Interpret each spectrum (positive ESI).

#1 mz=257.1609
strong (>30%): 70.0658 [C4H8N+] 257.1609 [precursor]
medium (5-30%): 112.0873 [C5H10N3+] 211.1563 [C10H19N4O+ (CH2O2 lost)] 214.1550 [C10H20N3O2+ (HNCO lost)] 240.1346 [C11H18N3O3+ (NH3 lost)]
weak (<5%): 114.0552 [C5H8NO2+] 125.0712 [C6H9N2O+] 158.0927 [C6H12N3O2+ (C5H9NO lost)] 194.1290 [C10H16N3O+ (CH5NO2 lost)]
Assignment: The ion is C11H21N4O3+. Class: Carboxylic acids and derivatives. RT 4.0 min.

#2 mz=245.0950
strong (>30%): 125.0712 [C6H9N2O+] 181.0973 [C9H13N2O2+ (CH4OS lost)]
medium (5-30%): 70.0658 [C4H8N+] 84.0814 [C5H10N+] 120.0811 [C8H10N+] 140.0708 [C7H10NO2+] 153.0660 [C7H9N2O2+ (C3H8OS lost)] 153.1023 [C8H13N2O+ (C2H4O2S lost)] 227.0847 [C10H15N2O2S+ (H2O lost)] 245.0963 [precursor]
Assignment: C10H17N2O3S+; most likely C10H16N2O3S as [M+H]+. No structure assigned. RT 3.9 min.
Candidates for C10H16N2O3S [M+H]+, with the chance of each: Cyclo(L-Pro-OMet), C[S+]([O-])CCC1NC(=O)C2CCCN2C1=O, p=49%; none of these, p=51%

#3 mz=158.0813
strong (>30%): 84.0451 [C4H6NO+ (C3H6O2 lost)] 84.0814 [C5H10N+ (C2H2O3 lost)] 90.0192 [C2H4NO3+ (C5H8 lost)] 95.0861 98.0606 [C5H8NO+ (C2H4O2 lost)] 99.0810 [C6H11O+ (CHNO2 lost)] 112.0761 [C6H10NO+ (CH2O2 lost)] 112.1125 116.0710 [C5H10NO2+ (C2H2O lost)] 158.0814 [precursor]
Assignment: C7H12NO3+; most likely C7H11NO3 as [M+H]+. No structure assigned. RT 4.0 min.

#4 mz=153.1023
strong (>30%): 70.0659 [C4H8N+ (C4H5NO lost)] 71.0499 [C4H7O+ (C4H6N2 lost)] 81.0341 [C5H5O+ (C3H8N2 lost)] 82.0658 [C5H8N+ (C3H5NO lost)] 99.0445 109.0288 127.0392 127.0868 [C6H11N2O+ (C2H2 lost)] 137.0235
medium (5-30%): 99.0921 [C5H11N2+ (C3H2O lost)]
Assignment: The ion is C8H13N2O+. RT 3.9 min.

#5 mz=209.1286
strong (>30%): 70.0659 [C4H8N+] 86.0971 [C5H12N+] 98.0606 [C5H8NO+]
medium (5-30%): 114.0917 [C6H12NO+ (C5H5NO lost)] 138.1278 [C9H16N+ (C2HNO2 lost)] 155.1542 183.1493 193.0972 [C10H13N2O2+ (CH4 lost)] 194.0816 194.1372
Assignment: The ion is C11H17N2O2+. RT 4.4 min.

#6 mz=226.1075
strong (>30%): 124.0759 [C7H10NO+] 208.0968 [C11H14NO3+ (H2O lost)] 226.1069 [precursor]
medium (5-30%): 70.0659 [C4H8N+] 85.0291 [C4H5O2+] 103.0394 [C4H7O3+] 146.0962 [C10H12N+ (CH4O4 lost)] 180.1018 [C10H14NO2+ (CH2O2 lost)]
weak (<5%): 152.0705 [C8H10NO2+ (C3H6O2 lost)] 209.1292
Assignment: C11H16NO4+; most likely C11H15NO4 as [M+H]+. No structure assigned. RT 4.1 min.

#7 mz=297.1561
strong (>30%): 110.0716 [C5H8N3+] 156.0768 [C6H10N3O2+] 297.1557 [precursor]
medium (5-30%): 95.0609 [C5H7N2+] 114.0917 141.1023 235.1554 279.1452 [C13H19N4O3+ (H2O lost)]
weak (<5%): 86.0970 122.0716
Assignment: Level 3: related to the [M+H]+ ion of C4:0 N-Acyl Histidine, CCCC(=O)NC(Cc1c[nH]cn1)C(=O)O, with +C3H5NO (+71.0371 Da). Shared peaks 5, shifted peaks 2. Ion C13H21N4O4+, neutral C13H20N4O4. The scaffold is a hypothesis. RT 4.3 min.

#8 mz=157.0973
strong (>30%): 72.0815 [C4H10N+ (C3H3NO2 lost)] 84.0814 [C5H10N+ (C2H3NO2 lost)] 100.0762 [C5H10NO+ (C2H3NO lost)] 112.0761 [C6H10NO+ (CH3NO lost)] 157.0972 [precursor]
medium (5-30%): 75.0560 [C2H7N2O+ (C5H6O lost)] 83.0498 [C5H7O+ (C2H6N2O lost)] 129.1024 [C6H13N2O+ (CO lost)]
weak (<5%): 101.0350 115.0869
Assignment: The ion is C7H13N2O2+. Class: Carboxylic acids and derivatives. RT 4.1 min.

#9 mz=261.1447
strong (>30%): 72.0815 [C4H10N+] 84.0450 [C4H6NO+] 86.0970 [C5H12N+] 132.1020 [C6H14NO2+] 144.0657 [C6H10NO3+] 162.0761 [C6H12NO4+ (C5H9NO lost)] 197.1286 [C10H17N2O2+ (CH2O2 + H2O lost)] 243.1341 [C11H19N2O4+ (H2O lost)]
medium (5-30%): 102.0554 [C4H8NO2+] 261.1476 [precursor]
Assignment: C11H21N2O5+; most likely C11H20N2O5 as [M+H]+. No structure assigned. Class: Carboxylic acids and derivatives. RT 4.0 min.

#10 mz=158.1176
strong (>30%): 81.0705 [C6H9+ (C2H7NO2 lost)] 95.0860 [C7H11+ (CH5NO2 lost)] 99.0809 [C6H11O+ (C2H5NO lost)] 140.1071 [C8H14NO+ (H2O lost)]
medium (5-30%): 73.0848 84.0813 [C5H10N+ (C3H6O2 lost)] 90.0191 112.0760 [C6H10NO+ (C2H6O lost)] 123.0807 [C8H11O+ (H2O + NH3 lost)] 158.1177 [precursor]
Assignment: C8H16NO2+; most likely C8H15NO2 as [M+H]+. No structure assigned. RT 4.1 min.

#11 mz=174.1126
strong (>30%): 70.0658 [C4H8N+] 100.0763 [C5H10NO+ (C3H6O2 lost)] 114.0553 [C5H8NO2+ (C3H8O lost)] 128.0708 [C6H10NO2+ (C2H6O lost)] 146.0603 174.1137 [precursor]
medium (5-30%): 98.0606 [C5H8NO+ (C3H8O2 lost)] 128.1071 [C7H14NO+ (CH2O2 lost)] 156.0114 156.0374
Assignment: C8H16NO3+; most likely C8H15NO3 as [M+H]+. No structure assigned. RT 4.0 min.

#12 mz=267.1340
strong (>30%): 176.0708 [C10H10NO2+ (C3H9NO2 lost)] 267.1339 [precursor]
medium (5-30%): 137.1075 [C8H13N2+] 249.1246 [C13H17N2O3+ (H2O lost)]
weak (<5%): 70.0659 [C4H8N+] 177.0549 [C10H9O3+ (C3H10N2O lost)] 203.0703 [C12H11O3+ (CH8N2O lost)] 205.1329 [C12H17N2O+ (CH2O3 lost)] 208.1207 219.0654
Assignment: Best ion formula, uncertain: C13H19N2O4+. RT 4.4 min.

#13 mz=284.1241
strong (>30%): 284.1244 [precursor]
medium (5-30%): 70.0659 [C4H8N+] 137.1074 [C8H13N2+] 176.0820 [C9H10N3O+] 178.0976 [C9H12N3O+] 202.0976 [C11H12N3O+ (CH6O4 lost)] 220.1082 [C11H14N3O2+ (CH2O2 + H2O lost)] 222.0874 [C10H12N3O3+ (C2H6O2 lost)] 248.1032 [C12H14N3O3+ (2 H2O lost)] 266.1136 [C12H16N3O4+ (H2O lost)]
Assignment: C12H18N3O5+; most likely C12H17N3O5 as [M+H]+. No structure assigned. RT 3.9 min.

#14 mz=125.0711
strong (>30%): 79.0185 [C5H3O+ (CH6N2 lost)] 97.0289
medium (5-30%): 70.0658 [C4H8N+ (C2HNO lost)] 79.0549 97.0655 97.0765 [C5H9N2+ (CO lost)] 125.0711 [precursor]
weak (<5%): 81.0705 83.0609 98.0606
Assignment: The ion is C6H9N2O+. May be an in-source fragment. RT 4.0 min.

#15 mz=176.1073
strong (>30%): 91.0548 [C7H7+ (C4H7NO lost)] 119.0494 [C8H7O+ (C3H7N lost)] 132.0810 [C9H10N+ (C2H4O lost)] 160.0754 [C10H10NO+ (CH4 lost)]
medium (5-30%): 84.0814 [C5H10N+ (C6H4O lost)] 114.0919 136.0620 136.0757 [C8H10NO+ (C3H4 lost)] 150.0545 150.0914 [C9H12NO+ (C2H2 lost)]
Assignment: The ion is C11H14NO+. RT 4.1 min.

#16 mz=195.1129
strong (>30%): 125.0711 [C6H9N2O+ (C4H6O lost)]
medium (5-30%): 70.0658 [C4H8N+] 153.0659 [C7H9N2O2+ (C3H6 lost)] 195.1123 [precursor]
weak (<5%): 137.0458 149.1073 171.0764
Assignment: C10H15N2O2+; most likely C10H14N2O2 as [M+H]+. No structure assigned. RT 4.0 min.
Candidates for C10H14N2O2 [M+H]+, with the chance of each: O=C1C2CCCN2C(=O)C2CCCN12, p=28%; C=CCC1NC(=O)C2CCCN2C1=O, p=15%; 3,6-bis(prop-2-enyl)piperazine-2,5-dione, C=CCC1NC(=O)C(CC=C)NC1=O, p=6%; none of these, p=51%

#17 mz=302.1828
strong (>30%): 70.0659 [C4H8N+] 203.1140 [C7H15N4O3+ (C5H9NO lost)] 302.1824 [precursor]
medium (5-30%): 71.0499 [C4H7O+] 72.0815 [C4H10N+] 112.0873 [C5H10N3+] 115.0869 [C5H11N2O+] 158.0927 [C6H12N3O2+] 175.1190 [C6H15N4O2+] 257.1608 [C11H21N4O3+ (CH3NO lost)]
Assignment: C12H24N5O4+; most likely C12H23N5O4 as [M+H]+. No structure assigned. RT 3.9 min.

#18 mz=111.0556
strong (>30%): 94.0292 [C5H4NO+ (NH3 lost)]
medium (5-30%): 83.0497 111.0555 [precursor]
Assignment: C5H7N2O+; most likely C5H6N2O as [M+H]+. No structure assigned. RT 4.2 min.

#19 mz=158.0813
strong (>30%): 84.0814 [C5H10N+ (C2H2O3 lost)] 90.0192 [C2H4NO3+ (C5H8 lost)] 98.0605 [C5H8NO+ (C2H4O2 lost)] 99.0809 [C6H11O+ (CHNO2 lost)] 112.0762 [C6H10NO+ (CH2O2 lost)] 112.1125 158.0815 [precursor]
medium (5-30%): 70.0659 [C4H8N+ (C3H4O3 lost)] 84.0451 [C4H6NO+ (C3H6O2 lost)] 116.0710 [C5H10NO2+ (C2H2O lost)]
Assignment: C7H12NO3+; most likely C7H11NO3 as [M+H]+. No structure assigned. Class: Carboxylic acids and derivatives. RT 4.4 min.

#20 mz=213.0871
strong (>30%): 125.0712 [C6H9N2O+ (C3H4O3 lost)] 195.0766 [C9H11N2O3+ (H2O lost)]
medium (5-30%): 70.0658 [C4H8N+] 153.0659 [C7H9N2O2+ (C2H4O2 lost)] 213.0877 [precursor]
weak (<5%): 84.0813 126.0915 171.0764 [C7H11N2O3+ (C2H2O lost)]
Assignment: The ion is C9H13N2O4+. Class: Carboxylic acids and derivatives. RT 4.1 min.

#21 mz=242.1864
strong (>30%): 141.1023 [C7H13N2O+] 225.1599 [C12H21N2O2+ (NH3 lost)] 242.1863 [precursor]
medium (5-30%): 84.0814 [C5H10N+] 85.0403 [C3H5N2O+] 86.0970 [C5H12N+] 112.0761 [C6H10NO+] 113.1077 [C6H13N2+] 152.1435 [C10H18N+ (C2H6N2O2 lost)] 197.1650 [C11H21N2O+ (CH3NO lost)]
Assignment: C12H24N3O2+; most likely C12H23N3O2 as [M+H]+. No structure assigned. RT 4.4 min.
Candidates for C12H23N3O2 [M+H]+, with the chance of each: 3-(4-aminobutyl)-6-(2-methylpropyl)piperazine-2,5-dione, CC(C)CC1NC(=O)C(CCCCN)NC1=O, p=40%; 3-(4-aminobutyl)-6-[(2S)-butan-2-yl]piperazine-2,5-dione, CCC(C)C1NC(=O)C(CCCCN)NC1=O (in silico), p=10%; none of these, p=50%

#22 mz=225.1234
strong (>30%): 70.0659 [C4H8N+] 181.0972 [C9H13N2O2+ (C2H4O lost)] 209.0925 [C10H13N2O3+ (CH4 lost)]
medium (5-30%): 84.0450 [C4H6NO+] 125.0712 [C6H9N2O+] 151.0756 [C9H11O2+ (C2H6N2O lost)] 178.0863 [C10H12NO2+ (CH5NO lost)] 180.1015 [C10H14NO2+ (CH3NO lost)] 208.0967 [C11H14NO3+ (NH3 lost)] 209.1251
Assignment: The ion is C11H17N2O3+. Class: Carboxylic acids and derivatives. RT 4.4 min.

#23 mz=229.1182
strong (>30%): 72.0815 [C4H10N+] 84.0450 [C4H6NO+] 137.1075 [C8H13N2+ (C2H4O4 lost)] 183.1130 [C9H15N2O2+ (CH2O2 lost)] 229.1184 [precursor]
medium (5-30%): 70.0659 [C4H8N+] 82.0658 [C5H8N+] 118.0867 [C5H12NO2+] 124.0760 [C7H10NO+] 211.1077 [C10H15N2O3+ (H2O lost)]
Assignment: The ion is C10H17N2O4+. Class: Carboxylic acids and derivatives. RT 4.0 min.

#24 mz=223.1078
strong (>30%): 205.0973 [C11H13N2O2+ (H2O lost)]
medium (5-30%): 160.0996 [C10H12N2+•] 223.1077 [precursor]
weak (<5%): 132.0810 177.1019
Assignment: The ion is C11H15N2O3+. RT 4.2 min.

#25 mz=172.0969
strong (>30%): 70.0659 [C4H8N+] 86.0971 [C5H12N+ (C3H2O3 lost)] 100.0762 [C5H10NO+ (C3H4O2 lost)] 114.0553 [C5H8NO2+ (C3H6O lost)] 128.0708 [C6H10NO2+ (C2H4O lost)] 128.1436 156.0116 156.0479
medium (5-30%): 126.0373 128.1071 [C7H14NO+ (CO2 lost)]
Assignment: The ion is C8H14NO3+. RT 4.4 min.

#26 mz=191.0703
strong (>30%): 97.0289 [C5H5O2+ (C6H6O lost)] 109.0288 [C6H5O2+ (C5H6O lost)] 115.0546 [C9H7+ (C2H4O3 lost)] 117.0702 [C9H9+ (C2H2O3 lost)] 121.0287 [C7H5O2+ (C4H6O lost)] 125.0235 [C6H5O3+ (C5H6 lost)] 160.0519 [C10H8O2+•] 161.0598 [C10H9O2+ (CH2O lost)] 173.0597 [C11H9O2+ (H2O lost)] 191.0703 [precursor]
Assignment: The ion is C11H11O3+. RT 3.9 min.

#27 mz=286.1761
strong (>30%): 70.0659 [C4H8N+] 169.1337 [C9H17N2O+] 173.0922 [C7H13N2O3+]
medium (5-30%): 72.0816 [C4H10N+] 84.0814 [C5H10N+] 86.0970 [C5H12N+] 144.0656 [C6H10NO3+] 187.1081 [C8H15N2O3+ (C5H9NO lost)] 197.1281 [C10H17N2O2+ (C3H7NO2 lost)] 286.1766 [precursor]
Assignment: C13H24N3O4+; most likely C13H23N3O4 as [M+H]+. No structure assigned. Class: Carboxylic acids and derivatives. RT 4.4 min.

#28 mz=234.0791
strong (>30%): 142.0863 [C7H12NO2+ (C2H4O2S lost)] 170.0812 [C8H12NO3+ (CH4OS lost)]
medium (5-30%): 72.0450 [C3H6NO+] 83.0497 [C5H7O+] 100.0762 [C5H10NO+] 104.0712 [C4H10NO2+] 105.0703 [C8H9+] 124.0760 [C7H10NO+] 152.0706 [C8H10NO2+ (CH6O2S lost)] 234.0819 [precursor]
Assignment: C9H16NO4S+; most likely C9H15NO4S as [M+H]+. No structure assigned. Class: Carboxylic acids and derivatives. RT 4.5 min.

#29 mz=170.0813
strong (>30%): 170.0813 [precursor]
medium (5-30%): 81.0705 [C6H9+ (C2H3NO3 lost)] 95.0497 [C6H7O+ (C2H5NO2 lost)] 107.0496 [C7H7O+ (CH5NO2 lost)] 111.0445 [C6H7O2+ (C2H5NO lost)] 124.0760 [C7H10NO+ (CH2O2 lost)] 135.0442 [C8H7O2+ (H2O + NH3 lost)] 137.0472 [C7H7NO2+•] 152.0709 [C8H10NO2+ (H2O lost)] 155.0576 [C7H9NO3+•]
Assignment: The ion is C8H12NO3+. RT 4.1 min.

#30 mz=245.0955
strong (>30%): 125.0712 [C6H9N2O+] 181.0973 [C9H13N2O2+ (CH4OS lost)] 245.0956 [precursor]
medium (5-30%): 70.0659 [C4H8N+] 84.0814 [C5H10N+] 120.0811 [C8H10N+] 153.1022 [C8H13N2O+ (C2H4O2S lost)] 171.0588 [C7H11N2OS+ (C3H6O2 lost)] 217.0643 [C8H13N2O3S+ (C2H4 lost)] 227.0848 [C10H15N2O2S+ (H2O lost)]
Assignment: C10H17N2O3S+; most likely C10H16N2O3S as [M+H]+. No structure assigned. RT 4.3 min.
Candidates for C10H16N2O3S [M+H]+, with the chance of each: Cyclo(L-Pro-OMet), C[S+]([O-])CCC1NC(=O)C2CCCN2C1=O, p=36%; none of these, p=64%

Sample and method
Source: Streptomyces cattleya
Instrument: Q Exactive
Study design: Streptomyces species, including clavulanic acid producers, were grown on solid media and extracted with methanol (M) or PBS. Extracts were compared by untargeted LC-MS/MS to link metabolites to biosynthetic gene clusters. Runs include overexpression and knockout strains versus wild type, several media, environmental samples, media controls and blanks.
Medium: R5A
Genotype: wild type
Extract: PBS
Data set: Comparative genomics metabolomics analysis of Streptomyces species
